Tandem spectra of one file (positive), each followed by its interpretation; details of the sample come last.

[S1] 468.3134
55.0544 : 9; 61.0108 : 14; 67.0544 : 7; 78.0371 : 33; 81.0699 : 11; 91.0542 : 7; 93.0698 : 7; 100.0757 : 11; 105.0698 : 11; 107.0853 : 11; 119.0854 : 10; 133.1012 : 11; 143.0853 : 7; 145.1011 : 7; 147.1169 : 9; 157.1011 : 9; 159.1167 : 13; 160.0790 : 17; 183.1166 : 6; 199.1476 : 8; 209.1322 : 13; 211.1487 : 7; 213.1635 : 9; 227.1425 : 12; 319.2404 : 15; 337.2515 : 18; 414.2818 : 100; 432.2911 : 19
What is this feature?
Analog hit: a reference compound | CC(CCC(=O)OCCN)C1CCC2C3C(O)CC4CC(O)CCC4(C)C3CC(O)C12C | [M+H]+ | delta +15.9772 | +S -O. 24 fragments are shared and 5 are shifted. So [M+H]+ of C26H45NO4S. The link is tentative. Retention 373 s.
Assigned peaks: 78.0371 C2H8NS+ | 93.0698 C7H9+ | 105.0698 C8H9+ | 107.0853 C8H11+ | 119.0854 C9H11+ | 133.1012 C10H13+ | 143.0853 C11H11+ | 147.1169 C11H15+ | 157.1011 C12H13+ | 159.1167 C12H15+ | 160.0790 C7H14NOS+ | 199.1476 C15H19+ | 209.1322 C16H17+ | 211.1487 C16H19+ | 213.1635 C16H21+ | 227.1425 C16H19O+ | 319.2404 C24H31+ | 337.2515 C24H33O+ | 414.2818 C26H40NOS+ (3 H2O lost) | 432.2911 C26H42NO2S+ (2 H2O lost)

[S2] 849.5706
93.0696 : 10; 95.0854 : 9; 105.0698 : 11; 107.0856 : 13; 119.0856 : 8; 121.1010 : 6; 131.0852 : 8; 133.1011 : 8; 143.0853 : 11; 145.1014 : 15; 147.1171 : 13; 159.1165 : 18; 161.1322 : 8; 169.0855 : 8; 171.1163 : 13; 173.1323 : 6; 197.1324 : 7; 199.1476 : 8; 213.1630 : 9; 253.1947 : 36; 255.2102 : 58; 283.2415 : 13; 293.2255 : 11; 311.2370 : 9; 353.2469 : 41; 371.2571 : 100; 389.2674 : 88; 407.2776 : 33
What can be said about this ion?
Composition C48H81O12+; not identified further. Likely class: Steroids and steroid derivatives. Retention 328 s.
Assigned peaks: 93.0696 C7H9+ | 95.0854 C7H11+ | 105.0698 C8H9+ | 107.0856 C8H11+ | 119.0856 C9H11+ | 121.1010 C9H13+ | 131.0852 C10H11+ | 133.1011 C10H13+ | 143.0853 C11H11+ | 145.1014 C11H13+ | 147.1171 C11H15+ | 159.1165 C12H15+ | 161.1322 C12H17+ | 169.0855 C9H13O3+ | 171.1163 C13H15+ | 173.1323 C13H17+ | 197.1324 C15H17+ | 199.1476 C15H19+ | 213.1630 C16H21+ | 253.1947 C19H25+ | 255.2102 C19H27+ | 283.2415 C21H31+ | 293.2255 C22H29+ | 311.2370 C22H31O+ | 353.2469 C24H33O2+ | 371.2571 C24H35O3+ | 389.2674 C24H37O4+ | 407.2776 C24H39O5+

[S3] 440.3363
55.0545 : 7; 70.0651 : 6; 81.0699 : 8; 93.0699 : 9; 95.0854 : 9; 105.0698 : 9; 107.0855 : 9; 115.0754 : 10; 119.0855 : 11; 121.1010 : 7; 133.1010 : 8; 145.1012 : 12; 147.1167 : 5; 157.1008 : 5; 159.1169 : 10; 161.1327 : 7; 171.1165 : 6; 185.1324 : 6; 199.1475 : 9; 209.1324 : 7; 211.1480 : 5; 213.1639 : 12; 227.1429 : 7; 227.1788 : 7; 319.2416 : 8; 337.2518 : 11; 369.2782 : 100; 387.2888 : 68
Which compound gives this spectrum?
Composition C25H46NO5+; not identified further. Retention 417 s.
Assigned peaks: 55.0545 C4H7+ | 81.0699 C6H9+ | 93.0699 C7H9+ | 95.0854 C7H11+ | 105.0698 C8H9+ | 107.0855 C8H11+ | 115.0754 C6H11O2+ | 119.0855 C9H11+ | 121.1010 C9H13+ | 133.1010 C10H13+ | 145.1012 C11H13+ | 147.1167 C11H15+ | 157.1008 C12H13+ | 159.1169 C12H15+ | 161.1327 C12H17+ | 171.1165 C13H15+ | 185.1324 C14H17+ | 199.1475 C15H19+ | 209.1324 C16H17+ | 211.1480 C16H19+ | 213.1639 C16H21+ | 227.1429 C16H19O+ | 227.1788 C17H23+ | 337.2518 C24H33O+ | 369.2782 C25H37O2+ (H9NO3 lost) | 387.2888 C25H39O3+ (2 H2O + NH3 lost)

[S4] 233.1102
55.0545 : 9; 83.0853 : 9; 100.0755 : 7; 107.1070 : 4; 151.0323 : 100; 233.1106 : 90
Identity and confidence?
C13H17N2S+; most likely C13H16N2S as [M+H]+. No structure assigned. Retention 342 s.
Assigned peaks: 55.0545 C4H7+ | 83.0853 C6H11+ | 151.0323 C7H7N2S+ (C6H10 lost) | 233.1106 C13H17N2S+ precursor
Chance of each structure for C13H16N2S [M+H]+: N-Cyclohexyl-1,3-benzothiazol-2-amine, c1ccc2sc(NC3CCCCC3)nc2c1 (16%) | other (84%)

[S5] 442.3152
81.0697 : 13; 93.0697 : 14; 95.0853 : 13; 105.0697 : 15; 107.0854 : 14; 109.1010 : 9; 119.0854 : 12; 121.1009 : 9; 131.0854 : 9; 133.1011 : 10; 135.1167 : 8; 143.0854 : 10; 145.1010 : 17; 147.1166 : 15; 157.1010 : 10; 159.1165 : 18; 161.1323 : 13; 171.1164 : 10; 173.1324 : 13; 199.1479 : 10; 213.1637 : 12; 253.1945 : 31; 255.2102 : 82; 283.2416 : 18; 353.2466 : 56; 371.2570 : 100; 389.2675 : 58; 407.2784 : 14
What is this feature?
C24H44NO6+; most likely C24H40O6 as [M+NH4]+. No structure assigned. Retention 339 s.
Assigned peaks: 81.0697 C6H9+ | 93.0697 C7H9+ | 95.0853 C7H11+ | 105.0697 C8H9+ | 107.0854 C8H11+ | 109.1010 C8H13+ | 119.0854 C9H11+ | 121.1009 C9H13+ | 131.0854 C10H11+ | 133.1011 C10H13+ | 135.1167 C10H15+ | 143.0854 C11H11+ | 145.1010 C11H13+ | 147.1166 C11H15+ | 157.1010 C12H13+ | 159.1165 C12H15+ | 161.1323 C12H17+ | 171.1164 C13H15+ | 173.1324 C13H17+ | 199.1479 C15H19+ | 213.1637 C16H21+ | 283.2416 C21H31+ | 353.2466 C24H33O2+ (H11NO4 lost) | 371.2570 C24H35O3+ (H9NO3 lost) | 389.2675 C24H37O4+ (2 H2O + NH3 lost) | 407.2784 C24H39O5+ (H2O + NH3 lost)
Chance of each structure for C24H40O6 [M+NH4]+: 1b,3a,7b-Trihydroxy-5b-cholanoic acid, CC12CCC3C(C(O)CC4CC(O)CC(O)C43C)C1CCC2C(O)CCCC(=O)O (5%) | CC(CC(O)C(=O)O)C1CC(O)C2C3C(O)CC4CC(O)CCC4(C)C3CCC12C (4%) | CC(C(O)CC(=O)O)C1CCC2C3C(O)CC4CC(O)CCC4(C)C3CC(O)C12C (3%) | other (88%)

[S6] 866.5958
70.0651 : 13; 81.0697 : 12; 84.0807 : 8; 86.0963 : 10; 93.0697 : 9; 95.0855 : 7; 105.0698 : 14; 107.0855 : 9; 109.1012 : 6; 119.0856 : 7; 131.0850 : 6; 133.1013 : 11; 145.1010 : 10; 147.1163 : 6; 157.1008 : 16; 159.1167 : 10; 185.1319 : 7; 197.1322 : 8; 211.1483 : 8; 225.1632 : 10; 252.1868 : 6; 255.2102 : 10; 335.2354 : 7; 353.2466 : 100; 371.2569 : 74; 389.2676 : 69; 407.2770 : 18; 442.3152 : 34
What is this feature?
Composition C48H84NO12+; not identified further. Another ion of the same compound would help confirm this. Retention 308 s.
Assigned peaks: 70.0651 C4H8N+ | 81.0697 C6H9+ | 84.0807 C5H10N+ | 86.0963 C5H12N+ | 93.0697 C7H9+ | 95.0855 C7H11+ | 105.0698 C8H9+ | 107.0855 C8H11+ | 109.1012 C8H13+ | 119.0856 C9H11+ | 131.0850 C10H11+ | 133.1013 C10H13+ | 145.1010 C11H13+ | 147.1163 C11H15+ | 157.1008 C12H13+ | 159.1167 C12H15+ | 185.1319 C14H17+ | 197.1322 C15H17+ | 211.1483 C16H19+ | 225.1632 C17H21+ | 255.2102 C19H27+ | 335.2354 C24H31O+ | 353.2466 C24H33O2+ | 371.2569 C24H35O3+ | 389.2676 C24H37O4+ | 407.2770 C24H39O5+ | 442.3152 C24H44NO6+

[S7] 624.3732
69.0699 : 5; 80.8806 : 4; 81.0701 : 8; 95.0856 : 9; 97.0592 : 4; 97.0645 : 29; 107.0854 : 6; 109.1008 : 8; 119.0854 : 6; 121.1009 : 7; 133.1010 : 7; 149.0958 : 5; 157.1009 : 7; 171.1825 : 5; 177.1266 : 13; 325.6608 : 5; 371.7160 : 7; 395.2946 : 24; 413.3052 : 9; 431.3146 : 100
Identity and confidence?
C33H54NO10+; most likely C33H50O10 as [M+NH4]+. No structure assigned. Likely class: Steroids and steroid derivatives. Retention 389 s.
Assigned peaks: 69.0699 C5H9+ | 81.0701 C6H9+ | 95.0856 C7H11+ | 97.0645 C6H9O+ | 107.0854 C8H11+ | 109.1008 C8H13+ | 119.0854 C9H11+ | 121.1009 C9H13+ | 133.1010 C10H13+ | 149.0958 C10H13O+ | 157.1009 C12H13+ | 177.1266 C12H17O+ | 395.2946 C27H39O2+ | 413.3052 C27H41O3+ | 431.3146 C27H43O4+

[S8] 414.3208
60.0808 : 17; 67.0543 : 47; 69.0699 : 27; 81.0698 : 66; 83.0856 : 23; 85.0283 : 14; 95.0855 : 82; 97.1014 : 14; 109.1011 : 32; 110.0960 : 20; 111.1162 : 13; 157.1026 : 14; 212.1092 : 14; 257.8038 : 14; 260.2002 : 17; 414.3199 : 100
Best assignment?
Composition C23H44NO5+; not identified further. Retention 393 s.
Assigned peaks: 60.0808 C3H10N+ | 67.0543 C5H7+ | 69.0699 C5H9+ | 81.0698 C6H9+ | 83.0856 C6H11+ | 85.0283 C4H5O2+ | 95.0855 C7H11+ | 97.1014 C7H13+ | 109.1011 C8H13+ | 110.0960 C7H12N+ | 111.1162 C8H15+ | 414.3199 C23H44NO5+ precursor

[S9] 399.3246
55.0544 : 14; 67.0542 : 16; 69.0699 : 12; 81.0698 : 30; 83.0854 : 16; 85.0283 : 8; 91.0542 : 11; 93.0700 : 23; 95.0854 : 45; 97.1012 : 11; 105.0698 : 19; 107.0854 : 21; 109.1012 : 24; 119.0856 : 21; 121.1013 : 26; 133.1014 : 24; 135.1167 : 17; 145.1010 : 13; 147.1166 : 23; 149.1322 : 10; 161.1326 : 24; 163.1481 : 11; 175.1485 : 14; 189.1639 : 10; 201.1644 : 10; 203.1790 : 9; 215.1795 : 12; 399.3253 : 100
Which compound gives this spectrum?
Composition C27H43O2+; not identified further. Retention 421 s.
Assigned peaks: 55.0544 C4H7+ | 67.0542 C5H7+ | 69.0699 C5H9+ | 81.0698 C6H9+ | 83.0854 C6H11+ | 85.0283 C4H5O2+ | 91.0542 C7H7+ | 93.0700 C7H9+ | 95.0854 C7H11+ | 97.1012 C7H13+ | 105.0698 C8H9+ | 107.0854 C8H11+ | 109.1012 C8H13+ | 119.0856 C9H11+ | 121.1013 C9H13+ | 133.1014 C10H13+ | 135.1167 C10H15+ | 145.1010 C11H13+ | 147.1166 C11H15+ | 149.1322 C11H17+ | 161.1326 C12H17+ | 163.1481 C12H19+ | 175.1485 C13H19+ | 189.1639 C14H21+ | 201.1644 C15H21+ | 203.1790 C15H23+ | 215.1795 C16H23+ | 399.3253 C27H43O2+ precursor

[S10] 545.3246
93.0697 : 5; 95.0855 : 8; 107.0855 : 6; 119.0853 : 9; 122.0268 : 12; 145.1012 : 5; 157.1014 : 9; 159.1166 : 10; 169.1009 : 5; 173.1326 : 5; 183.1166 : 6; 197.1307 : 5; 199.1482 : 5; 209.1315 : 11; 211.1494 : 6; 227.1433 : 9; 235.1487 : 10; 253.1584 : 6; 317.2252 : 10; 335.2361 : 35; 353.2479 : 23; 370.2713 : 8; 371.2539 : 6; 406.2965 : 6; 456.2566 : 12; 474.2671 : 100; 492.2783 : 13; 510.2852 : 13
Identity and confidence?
C27H49N2O7S+; most likely C27H45NO7S as [M+NH4]+. No structure assigned. Retention 337 s.
Assigned peaks: 93.0697 C7H9+ | 95.0855 C7H11+ | 107.0855 C8H11+ | 119.0853 C9H11+ | 122.0268 C3H8NO2S+ | 145.1012 C11H13+ | 157.1014 C12H13+ | 159.1166 C12H15+ | 169.1009 C13H13+ | 173.1326 C13H17+ | 183.1166 C14H15+ | 199.1482 C15H19+ | 227.1433 C16H19O+ | 235.1487 C18H19+ | 371.2539 C19H35N2O5+ | 456.2566 C27H38NO3S+ (H11NO4 lost) | 474.2671 C27H40NO4S+ (H9NO3 lost) | 492.2783 C27H42NO5S+ (2 H2O + NH3 lost)
Chance of each structure for C27H45NO7S [M+NH4]+: CC(CCC(=O)NC(CS)C(=O)O)C1CCC2C3C(O)C(O)C4CC(O)CCC4(C)C3CC(O)C12C (in silico) (8%) | CC(CCC(=O)NC(CS)C(=O)O)C1CCC2C3C(O)CC4CC(O)CCC4(C)C3(O)CC(O)C12C (in silico) (3%) | CC(CCC(=O)NC(CS)C(=O)O)C1CCC2C3C(O)CC4CC(O)CCC4(C)C3CC(O)C12CO (in silico) (3%) | other (86%)

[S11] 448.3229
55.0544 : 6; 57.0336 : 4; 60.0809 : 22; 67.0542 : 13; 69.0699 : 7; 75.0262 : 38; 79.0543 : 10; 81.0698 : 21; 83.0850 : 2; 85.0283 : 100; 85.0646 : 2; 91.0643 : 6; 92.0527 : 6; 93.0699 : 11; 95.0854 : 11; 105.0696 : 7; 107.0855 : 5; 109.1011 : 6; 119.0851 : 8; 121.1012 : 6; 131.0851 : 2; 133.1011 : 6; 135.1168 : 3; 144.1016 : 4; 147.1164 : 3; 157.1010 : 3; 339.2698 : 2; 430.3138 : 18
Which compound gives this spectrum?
Best ion formula, uncertain: C27H46NO2S+. Retention 418 s.
Assigned peaks: 55.0544 C4H7+ | 60.0809 C3H10N+ | 67.0542 C5H7+ | 69.0699 C5H9+ | 75.0262 C3H7S+ | 79.0543 C6H7+ | 81.0698 C6H9+ | 85.0283 C4H5O2+ | 92.0527 C3H10NS+ | 93.0699 C7H9+ | 95.0854 C7H11+ | 105.0696 C8H9+ | 107.0855 C8H11+ | 109.1011 C8H13+ | 119.0851 C9H11+ | 121.1012 C9H13+ | 133.1011 C10H13+ | 430.3138 C27H44NOS+ (H2O lost)

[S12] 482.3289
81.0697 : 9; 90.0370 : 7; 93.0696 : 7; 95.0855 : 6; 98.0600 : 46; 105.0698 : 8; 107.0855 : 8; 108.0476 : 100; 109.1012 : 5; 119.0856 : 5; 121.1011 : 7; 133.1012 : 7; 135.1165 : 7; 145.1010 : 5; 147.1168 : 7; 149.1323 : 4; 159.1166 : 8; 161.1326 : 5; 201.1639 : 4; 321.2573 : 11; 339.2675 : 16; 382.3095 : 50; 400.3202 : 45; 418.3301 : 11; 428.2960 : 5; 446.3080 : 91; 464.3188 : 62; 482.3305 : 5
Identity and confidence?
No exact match. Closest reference: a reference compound, CC(CCC(=O)O)C1CCC2C3C(O)CC4CC(N(C)CCS(=O)(=O)O)CCC4(C)C3CCC12C ([M+H]+ 514.3197), shifted by -31.9898 (-O2). 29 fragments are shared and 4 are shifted. Likely C27H47NO4S, observed as [M+H]+. The link is tentative. Retention 363 s.
Assigned peaks: 81.0697 C6H9+ | 93.0696 C7H9+ | 95.0855 C7H11+ | 105.0698 C8H9+ | 107.0855 C8H11+ | 108.0476 C3H10NOS+ | 109.1012 C8H13+ | 119.0856 C9H11+ | 121.1011 C9H13+ | 133.1012 C10H13+ | 135.1165 C10H15+ | 145.1010 C11H13+ | 147.1168 C11H15+ | 149.1323 C11H17+ | 159.1166 C12H15+ | 161.1326 C12H17+ | 201.1639 C15H21+ | 321.2573 C24H33+ | 339.2675 C24H35O+ | 428.2960 C27H42NOS+ (3 H2O lost) | 446.3080 C27H44NO2S+ (2 H2O lost) | 464.3188 C27H46NO3S+ (H2O lost) | 482.3305 C27H48NO4S+ precursor

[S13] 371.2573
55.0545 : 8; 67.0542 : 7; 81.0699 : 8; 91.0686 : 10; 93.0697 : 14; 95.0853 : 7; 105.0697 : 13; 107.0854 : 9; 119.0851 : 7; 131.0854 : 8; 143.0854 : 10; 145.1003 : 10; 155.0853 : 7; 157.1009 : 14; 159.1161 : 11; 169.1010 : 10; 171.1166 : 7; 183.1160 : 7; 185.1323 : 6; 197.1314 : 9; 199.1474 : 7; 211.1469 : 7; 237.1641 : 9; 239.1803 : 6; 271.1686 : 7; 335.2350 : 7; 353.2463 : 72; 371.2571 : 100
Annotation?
Level 3: related to the [M+H-H2O]+ ion of ChenoDeoxyCholic acid, CC(CCC(=O)O)C1CCC2C3C(O)CC4CC(O)CCC4(C)C3CCC12C, with -H4 (-4.0313 Da). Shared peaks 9, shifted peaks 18. Ion formula C24H35O3+. Treat the relationship as a lead only. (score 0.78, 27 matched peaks). Retention 336 s.
Assigned peaks: 67.0542 C5H7+ | 81.0699 C6H9+ | 93.0697 C7H9+ | 95.0853 C7H11+ | 105.0697 C8H9+ | 107.0854 C8H11+ | 119.0851 C9H11+ | 131.0854 C10H11+ | 143.0854 C11H11+ | 145.1003 C11H13+ | 155.0853 C12H11+ | 157.1009 C12H13+ | 159.1161 C12H15+ | 169.1010 C13H13+ | 171.1166 C13H15+ | 183.1160 C14H15+ | 185.1323 C14H17+ | 197.1314 C15H17+ | 199.1474 C15H19+ | 271.1686 C18H23O2+ | 353.2463 C24H33O2+ (H2O lost) | 371.2571 C24H35O3+ precursor

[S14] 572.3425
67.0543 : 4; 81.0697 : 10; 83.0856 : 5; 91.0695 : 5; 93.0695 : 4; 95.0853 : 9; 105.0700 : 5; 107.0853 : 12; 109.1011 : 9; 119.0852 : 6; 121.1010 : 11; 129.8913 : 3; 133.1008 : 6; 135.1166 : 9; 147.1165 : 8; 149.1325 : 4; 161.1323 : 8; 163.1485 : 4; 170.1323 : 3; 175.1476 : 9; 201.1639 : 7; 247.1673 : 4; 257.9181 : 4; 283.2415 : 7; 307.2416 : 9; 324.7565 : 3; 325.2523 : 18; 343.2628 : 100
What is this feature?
C29H50NO10+; most likely C29H46O10 as [M+NH4]+. No structure assigned. Likely class: Steroids and steroid derivatives. Retention 345 s.
Assigned peaks: 67.0543 C5H7+ | 81.0697 C6H9+ | 83.0856 C6H11+ | 95.0853 C7H11+ | 105.0700 C8H9+ | 107.0853 C8H11+ | 109.1011 C8H13+ | 119.0852 C9H11+ | 121.1010 C9H13+ | 133.1008 C10H13+ | 135.1166 C10H15+ | 147.1165 C11H15+ | 149.1325 C11H17+ | 161.1323 C12H17+ | 175.1476 C13H19+ | 201.1639 C15H21+ | 283.2415 C21H31+ | 307.2416 C23H31+ | 343.2628 C23H35O2+
Chance of each structure for C29H46O10 [M+NH4]+: CC(CC(=O)O)C1CCC2C3C(O)CC4CC(OC5OC(C(=O)O)C(O)C(O)C5O)CCC4(C)C3CCC12C (11%) | CC(CC(=O)OC1OC(C(=O)O)C(O)C(O)C1O)C1CCC2C3C(O)CC4CC(O)CCC4(C)C3CCC12C (4%) | other (85%)

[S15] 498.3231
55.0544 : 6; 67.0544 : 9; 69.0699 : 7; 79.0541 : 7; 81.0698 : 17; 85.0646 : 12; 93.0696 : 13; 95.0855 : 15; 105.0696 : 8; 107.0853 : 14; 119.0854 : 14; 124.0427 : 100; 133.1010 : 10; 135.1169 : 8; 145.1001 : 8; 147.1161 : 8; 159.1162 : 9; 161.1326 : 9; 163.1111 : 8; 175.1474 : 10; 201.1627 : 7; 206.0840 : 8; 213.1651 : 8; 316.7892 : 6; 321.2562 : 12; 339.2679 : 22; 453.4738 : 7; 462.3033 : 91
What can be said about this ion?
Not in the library, but it fragments like Taurodeoxycholic acid (CC(CCC(=O)NCCS(=O)(=O)O)C1CCC2C3CCC4CC(O)CCC4(C)C3CC(O)C12C) offset by -1.9793 = +CH2 -O. (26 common, 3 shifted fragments) That gives C27H47NO5S ([M+H]+). The formula is firmer than the structure. Retention 380 s.
Assigned peaks: 55.0544 C4H7+ | 67.0544 C5H7+ | 69.0699 C5H9+ | 79.0541 C6H7+ | 81.0698 C6H9+ | 93.0696 C7H9+ | 95.0855 C7H11+ | 105.0696 C8H9+ | 107.0853 C8H11+ | 119.0854 C9H11+ | 124.0427 C3H10NO2S+ | 133.1010 C10H13+ | 135.1169 C10H15+ | 145.1001 C11H13+ | 147.1161 C11H15+ | 159.1162 C12H15+ | 161.1326 C12H17+ | 163.1111 C11H15O+ | 175.1474 C13H19+ | 201.1627 C15H21+ | 206.0840 C8H16NO3S+ | 321.2562 C24H33+ | 339.2679 C24H35O+ | 462.3033 C27H44NO3S+ (2 H2O lost)

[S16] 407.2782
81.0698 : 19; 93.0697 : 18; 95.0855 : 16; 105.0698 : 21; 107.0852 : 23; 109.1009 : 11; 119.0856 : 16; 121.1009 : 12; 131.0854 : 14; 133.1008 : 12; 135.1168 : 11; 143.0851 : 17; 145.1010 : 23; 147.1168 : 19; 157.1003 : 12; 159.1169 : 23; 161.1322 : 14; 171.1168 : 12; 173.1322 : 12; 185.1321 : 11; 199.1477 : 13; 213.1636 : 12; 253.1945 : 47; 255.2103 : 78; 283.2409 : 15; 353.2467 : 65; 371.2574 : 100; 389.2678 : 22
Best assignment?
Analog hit: cholic acid | CC(CCC(=O)O)C1CCC2C3C(O)CC4CC(O)CCC4(C)C3CC(O)C12C | [M+H-H2O]+ | delta +15.9949 | +O. (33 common, 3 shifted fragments) Ion formula C24H39O5+. Likely change: an extra oxygen (hydroxylated or oxidized form). The link is tentative. Retention 328 s.
Assigned peaks: 81.0698 C6H9+ | 93.0697 C7H9+ | 95.0855 C7H11+ | 105.0698 C8H9+ | 107.0852 C8H11+ | 109.1009 C8H13+ | 119.0856 C9H11+ | 121.1009 C9H13+ | 131.0854 C10H11+ | 133.1008 C10H13+ | 135.1168 C10H15+ | 143.0851 C11H11+ | 145.1010 C11H13+ | 147.1168 C11H15+ | 157.1003 C12H13+ | 159.1169 C12H15+ | 161.1322 C12H17+ | 171.1168 C13H15+ | 173.1322 C13H17+ | 185.1321 C14H17+ | 199.1477 C15H19+ | 213.1636 C16H21+ | 353.2467 C24H33O2+ (3 H2O lost) | 371.2574 C24H35O3+ (2 H2O lost) | 389.2678 C24H37O4+ (H2O lost)

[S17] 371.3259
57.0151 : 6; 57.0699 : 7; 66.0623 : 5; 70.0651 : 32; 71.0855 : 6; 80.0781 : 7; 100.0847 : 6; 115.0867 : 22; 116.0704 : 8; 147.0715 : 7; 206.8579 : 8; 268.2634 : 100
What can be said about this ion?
Composition C21H43N2O3+; not identified further. Retention 408 s.
Assigned peaks: 57.0699 C4H9+ | 70.0651 C4H8N+ | 71.0855 C5H11+ | 115.0867 C5H11N2O+ | 116.0704 C5H10NO2+ | 268.2634 C17H34NO+

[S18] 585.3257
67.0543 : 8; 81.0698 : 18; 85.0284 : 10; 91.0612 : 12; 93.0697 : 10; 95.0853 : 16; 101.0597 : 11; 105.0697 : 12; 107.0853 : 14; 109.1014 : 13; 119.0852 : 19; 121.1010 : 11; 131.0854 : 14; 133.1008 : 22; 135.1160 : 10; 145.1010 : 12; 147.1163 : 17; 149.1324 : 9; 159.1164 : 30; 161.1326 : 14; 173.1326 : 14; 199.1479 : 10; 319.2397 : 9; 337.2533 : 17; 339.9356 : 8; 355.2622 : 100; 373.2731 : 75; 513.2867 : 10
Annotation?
Composition C30H49O11+; not identified further. Retention 310 s.
Assigned peaks: 67.0543 C5H7+ | 81.0698 C6H9+ | 85.0284 C4H5O2+ | 93.0697 C7H9+ | 95.0853 C7H11+ | 101.0597 C5H9O2+ | 105.0697 C8H9+ | 107.0853 C8H11+ | 109.1014 C8H13+ | 119.0852 C9H11+ | 121.1010 C9H13+ | 131.0854 C10H11+ | 133.1008 C10H13+ | 135.1160 C10H15+ | 145.1010 C11H13+ | 147.1163 C11H15+ | 149.1324 C11H17+ | 159.1164 C12H15+ | 161.1326 C12H17+ | 173.1326 C13H17+ | 199.1479 C15H19+ | 355.2622 C24H35O2+ | 373.2731 C24H37O3+
Chance of each structure for C30H48O11 [M+H]+: hyocholate 6-O-(beta-glucuronate), CC(CCC(=O)O)C1CCC2C3C(O)C(OC4OC(C(=O)O)C(O)C(O)C4O)C4CC(O)CCC4(C)C3CCC12C (8%) | CC(CCC(=O)O)C1CCC2C3C(OC4OC(C(=O)O)C(O)C(O)C4O)C(O)C4CC(O)CCC4(C)C3CCC12C (6%) | other (86%)

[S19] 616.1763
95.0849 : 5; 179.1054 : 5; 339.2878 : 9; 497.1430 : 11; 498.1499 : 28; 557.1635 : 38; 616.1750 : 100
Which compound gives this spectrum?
Unassigned. Retention 372 s.

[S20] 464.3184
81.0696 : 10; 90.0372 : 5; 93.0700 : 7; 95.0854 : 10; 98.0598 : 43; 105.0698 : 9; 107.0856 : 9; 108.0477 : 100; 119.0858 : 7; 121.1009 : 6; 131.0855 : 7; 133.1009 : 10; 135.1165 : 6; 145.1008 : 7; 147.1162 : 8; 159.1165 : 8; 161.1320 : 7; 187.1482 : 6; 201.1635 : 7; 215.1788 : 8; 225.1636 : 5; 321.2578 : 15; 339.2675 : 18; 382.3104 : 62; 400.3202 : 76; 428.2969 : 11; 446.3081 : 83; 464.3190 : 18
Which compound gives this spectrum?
Best ion formula, uncertain: C27H46NO3S+. Retention 363 s.
Assigned peaks: 81.0696 C6H9+ | 90.0372 C3H8NS+ | 93.0700 C7H9+ | 95.0854 C7H11+ | 98.0598 C5H8NO+ | 105.0698 C8H9+ | 107.0856 C8H11+ | 108.0477 C3H10NOS+ | 119.0858 C9H11+ | 121.1009 C9H13+ | 131.0855 C10H11+ | 133.1009 C10H13+ | 135.1165 C10H15+ | 145.1008 C11H13+ | 147.1162 C11H15+ | 159.1165 C12H15+ | 161.1320 C12H17+ | 187.1482 C14H19+ | 201.1635 C15H21+ | 215.1788 C16H23+ | 225.1636 C17H21+ | 321.2578 C24H33+ | 339.2675 C24H35O+ | 382.3104 C26H40NO+ (CH6O2S lost) | 400.3202 C26H42NO2+ (CH4OS lost) | 428.2969 C27H42NOS+ (2 H2O lost) | 446.3081 C27H44NO2S+ (H2O lost) | 464.3190 C27H46NO3S+ precursor

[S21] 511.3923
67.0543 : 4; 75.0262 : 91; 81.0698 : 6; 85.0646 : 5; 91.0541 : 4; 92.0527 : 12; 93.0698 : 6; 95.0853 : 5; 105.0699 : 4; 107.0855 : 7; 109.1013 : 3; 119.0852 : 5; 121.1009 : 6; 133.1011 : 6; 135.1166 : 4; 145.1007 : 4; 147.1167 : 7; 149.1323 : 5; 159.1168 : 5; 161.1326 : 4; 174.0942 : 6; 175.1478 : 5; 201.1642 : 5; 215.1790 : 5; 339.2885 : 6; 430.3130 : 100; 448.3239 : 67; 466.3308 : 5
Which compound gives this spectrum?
Best ion formula, uncertain: C29H55N2O3S+. Retention 418 s.
Assigned peaks: 67.0543 C5H7+ | 75.0262 C3H7S+ | 81.0698 C6H9+ | 85.0646 C5H9O+ | 92.0527 C3H10NS+ | 93.0698 C7H9+ | 95.0853 C7H11+ | 105.0699 C8H9+ | 107.0855 C8H11+ | 119.0852 C9H11+ | 121.1009 C9H13+ | 133.1011 C10H13+ | 147.1167 C11H15+ | 149.1323 C11H17+ | 159.1168 C12H15+ | 161.1326 C12H17+ | 174.0942 C8H16NOS+ | 175.1478 C13H19+ | 201.1642 C15H21+ | 215.1790 C16H23+ | 339.2885 C21H39O3+ | 430.3130 C27H44NOS+ (C2H11NO2 lost) | 448.3239 C27H46NO2S+ (C2H9NO lost)

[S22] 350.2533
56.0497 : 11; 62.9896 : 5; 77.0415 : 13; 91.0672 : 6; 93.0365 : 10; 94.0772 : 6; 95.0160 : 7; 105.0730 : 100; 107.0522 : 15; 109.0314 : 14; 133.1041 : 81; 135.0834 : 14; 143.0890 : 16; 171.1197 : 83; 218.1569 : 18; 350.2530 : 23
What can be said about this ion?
Not annotated. Retention 397 s.

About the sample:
Organism or sample type: Mus musculus
Acquired on: Q Exactive
Study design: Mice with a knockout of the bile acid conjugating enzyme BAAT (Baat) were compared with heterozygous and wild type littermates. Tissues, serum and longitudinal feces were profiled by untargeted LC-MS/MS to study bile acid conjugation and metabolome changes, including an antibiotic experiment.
Extract: 70% methanol
Genotype: Baat knockout
Material: ileum
Project: BAAT knockout mouse metabolome
